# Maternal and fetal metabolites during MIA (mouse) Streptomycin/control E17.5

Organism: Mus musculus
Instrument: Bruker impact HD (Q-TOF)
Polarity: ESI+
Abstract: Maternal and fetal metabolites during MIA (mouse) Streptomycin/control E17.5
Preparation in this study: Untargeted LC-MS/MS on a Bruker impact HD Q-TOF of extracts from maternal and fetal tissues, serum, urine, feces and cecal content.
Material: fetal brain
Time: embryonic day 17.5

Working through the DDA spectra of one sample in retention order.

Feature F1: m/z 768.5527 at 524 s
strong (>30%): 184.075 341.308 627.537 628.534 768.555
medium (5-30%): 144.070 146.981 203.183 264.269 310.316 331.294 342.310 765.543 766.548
Ion formula C43H79NO8P+; adduct and structure open. Likely class: Glycerophospholipids. Estimated probability 0.90.
Annotated peaks: 264.269 C18H34N+; 341.308 C21H41O3+; 627.537 C41H71O4+; 628.534 C40H70NO4+

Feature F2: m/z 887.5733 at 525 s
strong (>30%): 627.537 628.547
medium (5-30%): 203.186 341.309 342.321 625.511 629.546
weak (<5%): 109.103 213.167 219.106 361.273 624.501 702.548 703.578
Likely formula C47H83O13P ([M+H]+, ion C47H84O13P+). Likely class: Glycerophospholipids. Estimated probability 0.92.
Annotated peaks: 213.167 C16H21+; 341.309 C21H41O3+; 361.273 C23H37O3+; 627.537 C41H71O4+

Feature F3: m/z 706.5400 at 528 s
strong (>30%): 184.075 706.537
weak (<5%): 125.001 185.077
Fragments are those of a phosphatidylcholine. Mass fits PC 30:0, C38H76NO8P, as [M+H]+.

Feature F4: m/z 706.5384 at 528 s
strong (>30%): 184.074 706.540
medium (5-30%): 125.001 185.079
Level 3: PC 30:0 | C38H76NO8P | [M+H]+.
Annotated peaks: 125.001 C2H6O4P+; 706.540 precursor

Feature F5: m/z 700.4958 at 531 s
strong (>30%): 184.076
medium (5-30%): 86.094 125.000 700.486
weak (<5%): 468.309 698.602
[M+H]+ of PC 30:3, C38H70NO8P (rule-based lipid annotation).
Annotated peaks: 125.000 C2H6O4P+; 700.486 precursor

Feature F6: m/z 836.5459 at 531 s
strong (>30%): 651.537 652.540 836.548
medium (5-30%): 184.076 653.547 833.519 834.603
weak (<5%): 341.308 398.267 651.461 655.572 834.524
Fragments are those of a phosphatidylserine. Mass fits PS 40:6, C46H78NO10P, as [M+H]+.
Annotated peaks: 341.308 C21H41O3+; 836.548 precursor

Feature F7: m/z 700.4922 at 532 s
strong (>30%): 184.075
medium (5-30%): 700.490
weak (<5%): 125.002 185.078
phosphatidylcholine; PC 30:3; C38H70NO8P; [M+H]+.

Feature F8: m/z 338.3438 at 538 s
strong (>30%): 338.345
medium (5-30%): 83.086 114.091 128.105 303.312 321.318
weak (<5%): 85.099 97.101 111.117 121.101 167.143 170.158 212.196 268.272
Ion formula C22H44NO+; adduct and structure open. Estimated probability 0.92.
Annotated peaks: 83.086 C6H11+; 97.101 C7H13+; 111.117 C8H15+; 114.091 C6H12NO+; 121.101 C9H13+; 167.143 C11H19O+; 321.318 C22H41O+; 338.345 precursor

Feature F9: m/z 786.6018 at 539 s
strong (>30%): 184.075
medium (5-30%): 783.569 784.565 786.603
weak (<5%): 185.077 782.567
PC 36:2, C44H84NO8P, [M+H]+; phosphatidylcholine by its class-specific fragments.

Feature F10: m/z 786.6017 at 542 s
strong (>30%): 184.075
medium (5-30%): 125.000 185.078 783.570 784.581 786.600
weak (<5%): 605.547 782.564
PC 36:2, C44H84NO8P, [M+H]+; phosphatidylcholine by its class-specific fragments.
Annotated peaks: 125.000 C2H6O4P+; 786.600 precursor

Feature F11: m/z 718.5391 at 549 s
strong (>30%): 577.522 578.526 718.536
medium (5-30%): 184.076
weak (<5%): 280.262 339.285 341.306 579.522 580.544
Ion formula C39H77NO8P+; adduct and structure open. Likely class: Glycerophospholipids. Estimated probability 1.00.
Annotated peaks: 184.076 C12H10NO+; 577.522 C37H69O4+; 718.536 precursor

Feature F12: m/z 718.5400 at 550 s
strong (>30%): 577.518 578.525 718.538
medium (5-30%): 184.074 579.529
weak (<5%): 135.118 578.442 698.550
Ion formula C39H77NO8P+; adduct and structure open. Estimated probability 1.00.
Annotated peaks: 184.074 C5H15NO4P+; 577.518 C37H69O4+; 578.525 C33H73NO4P+; 718.538 precursor

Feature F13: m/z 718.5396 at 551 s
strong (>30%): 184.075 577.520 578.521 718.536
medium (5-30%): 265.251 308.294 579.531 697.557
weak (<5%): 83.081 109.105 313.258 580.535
Ion formula C39H77NO8P+; adduct and structure open. Likely class: Glycerophospholipids. Estimated probability 1.00.
Annotated peaks: 265.251 C18H33O+; 308.294 C20H38NO+; 577.520 C37H69O4+; 718.536 precursor

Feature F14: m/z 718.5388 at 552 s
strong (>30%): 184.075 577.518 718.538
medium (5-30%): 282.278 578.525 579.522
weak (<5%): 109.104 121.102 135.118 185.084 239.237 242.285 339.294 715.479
Ion formula C39H77NO8P+; adduct and structure open. Likely class: Glycerophospholipids. Estimated probability 1.00.
Annotated peaks: 121.102 C9H13+; 135.118 C10H15+; 239.237 C16H31O+; 242.285 C16H36N+; 282.278 C18H36NO+; 577.518 C37H69O4+; 578.525 C33H73NO4P+; 718.538 precursor

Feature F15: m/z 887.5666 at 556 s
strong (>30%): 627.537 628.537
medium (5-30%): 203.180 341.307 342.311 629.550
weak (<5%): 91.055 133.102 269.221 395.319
Likely formula C47H83O13P ([M+H]+, ion C47H84O13P+). Likely class: Glycerophospholipids. Estimated probability 0.96.
Annotated peaks: 91.055 C7H7+; 133.102 C10H13+; 203.180 C15H23+; 341.307 C21H41O3+; 395.319 C24H43O4+; 627.537 C41H71O4+

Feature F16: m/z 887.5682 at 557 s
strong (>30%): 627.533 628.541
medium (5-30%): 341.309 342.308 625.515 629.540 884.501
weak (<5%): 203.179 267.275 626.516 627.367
Likely formula C47H83O13P ([M+H]+, ion C47H84O13P+). Likely class: Glycerophospholipids. Estimated probability 0.96.
Annotated peaks: 341.309 C21H41O3+

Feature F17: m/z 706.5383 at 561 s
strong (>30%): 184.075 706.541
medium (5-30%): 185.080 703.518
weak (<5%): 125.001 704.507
PC 30:0, C38H76NO8P, [M+H]+; phosphatidylcholine by its class-specific fragments.

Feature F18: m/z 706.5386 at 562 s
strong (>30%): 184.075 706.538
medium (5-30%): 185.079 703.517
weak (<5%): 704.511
Level 3: PC 30:0 | C38H76NO8P | [M+H]+.

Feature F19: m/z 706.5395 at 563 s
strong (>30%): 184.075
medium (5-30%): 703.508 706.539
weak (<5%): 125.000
[M+H]+ of PC 30:0, C38H76NO8P (rule-based lipid annotation).

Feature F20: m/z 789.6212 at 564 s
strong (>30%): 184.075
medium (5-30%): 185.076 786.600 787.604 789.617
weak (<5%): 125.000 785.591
Not annotated.

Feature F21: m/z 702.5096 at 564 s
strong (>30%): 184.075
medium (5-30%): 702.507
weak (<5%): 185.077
PC 30:2, C38H72NO8P, [M+H]+; phosphatidylcholine by its class-specific fragments.

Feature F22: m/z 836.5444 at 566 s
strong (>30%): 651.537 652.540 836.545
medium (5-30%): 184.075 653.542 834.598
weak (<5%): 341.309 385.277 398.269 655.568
[M+H]+ of PS 40:6, C46H78NO10P (rule-based lipid annotation).

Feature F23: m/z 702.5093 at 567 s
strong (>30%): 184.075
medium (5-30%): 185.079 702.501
phosphatidylcholine; PC 30:2; C38H72NO8P; [M+H]+.

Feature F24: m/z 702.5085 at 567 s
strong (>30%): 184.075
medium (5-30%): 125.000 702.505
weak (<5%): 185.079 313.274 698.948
Lipid: PC 30:2 (C38H72NO8P, [M+H]+).
Annotated peaks: 125.000 C2H6O4P+; 313.274 C19H37O3+; 702.505 precursor

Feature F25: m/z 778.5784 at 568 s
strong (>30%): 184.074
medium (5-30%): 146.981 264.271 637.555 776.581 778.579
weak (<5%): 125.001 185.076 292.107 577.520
Ion formula C45H81NO7P+; adduct and structure open. Estimated probability 0.96.
Annotated peaks: 125.001 C2H6O4P+; 264.271 C18H34N+; 778.579 precursor

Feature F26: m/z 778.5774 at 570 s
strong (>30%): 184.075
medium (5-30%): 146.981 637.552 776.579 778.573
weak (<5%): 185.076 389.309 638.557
Ion formula C45H81NO7P+; adduct and structure open. Likely class: Glycerophospholipids. Estimated probability 0.96.

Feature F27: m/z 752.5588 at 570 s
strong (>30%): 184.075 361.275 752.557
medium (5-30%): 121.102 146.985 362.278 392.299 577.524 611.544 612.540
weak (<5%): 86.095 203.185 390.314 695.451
Ion formula C43H79NO7P+; adduct and structure open. Estimated probability 0.98.
Annotated peaks: 86.095 C5H12N+; 121.102 C9H13+; 146.985 C4H4O4P+; 361.275 C23H37O3+; 577.524 C37H69O4+; 611.544 C41H71O3+; 612.540 C40H70NO3+; 752.557 precursor

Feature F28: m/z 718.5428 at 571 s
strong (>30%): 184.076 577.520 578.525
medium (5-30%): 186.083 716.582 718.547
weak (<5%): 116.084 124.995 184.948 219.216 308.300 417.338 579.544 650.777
Ion formula C39H77NO8P+; adduct and structure open. Likely class: Glycerophospholipids. Estimated probability 1.00.
Annotated peaks: 577.520 C37H69O4+; 578.525 C33H73NO4P+; 718.547 precursor

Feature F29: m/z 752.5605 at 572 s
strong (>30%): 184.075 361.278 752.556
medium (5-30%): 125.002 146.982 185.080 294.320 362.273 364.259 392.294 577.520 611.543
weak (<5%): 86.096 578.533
Ion formula C43H79NO7P+; adduct and structure open. Estimated probability 0.98.
Annotated peaks: 86.096 C5H12N+; 125.002 C2H6O4P+; 294.320 C20H40N+; 362.273 C22H36NO3+; 364.259 C18H39NO4P+; 577.520 C37H69O4+; 611.543 C41H71O3+

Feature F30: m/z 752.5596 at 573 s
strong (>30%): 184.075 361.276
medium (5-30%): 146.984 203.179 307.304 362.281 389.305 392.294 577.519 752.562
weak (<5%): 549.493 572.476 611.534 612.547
Ion formula C43H79NO7P+; adduct and structure open. Likely class: Glycerophospholipids. Estimated probability 0.98.
Annotated peaks: 146.984 C4H4O4P+; 203.179 C15H23+; 361.276 C23H37O3+; 389.305 C25H41O3+; 549.493 C35H65O4+; 612.547 C37H75NO3P+; 752.562 precursor
